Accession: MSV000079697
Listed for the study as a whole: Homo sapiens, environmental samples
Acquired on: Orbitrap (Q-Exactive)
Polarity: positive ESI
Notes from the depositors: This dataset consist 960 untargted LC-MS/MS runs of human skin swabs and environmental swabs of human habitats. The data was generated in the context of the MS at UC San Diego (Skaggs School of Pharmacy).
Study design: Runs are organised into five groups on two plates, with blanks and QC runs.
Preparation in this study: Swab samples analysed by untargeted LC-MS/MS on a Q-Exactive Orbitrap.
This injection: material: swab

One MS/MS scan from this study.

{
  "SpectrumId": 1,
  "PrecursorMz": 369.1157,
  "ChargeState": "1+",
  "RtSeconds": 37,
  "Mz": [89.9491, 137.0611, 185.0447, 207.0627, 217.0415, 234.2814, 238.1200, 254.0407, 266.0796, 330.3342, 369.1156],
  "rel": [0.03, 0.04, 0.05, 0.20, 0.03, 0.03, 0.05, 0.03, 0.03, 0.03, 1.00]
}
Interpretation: Ion formula C15H22NaO9+; adduct and structure open.
Peaks:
- 369.1156 precursor
- 266.0796 C13H14O6+•
- 254.0407 C9H11NaO7+•
- 238.1200 C13H18O4+•
- 207.0627 C9H12NaO4+ loss of C6H10O5
- 185.0447 C8H9O5+ loss of C7H13NaO4
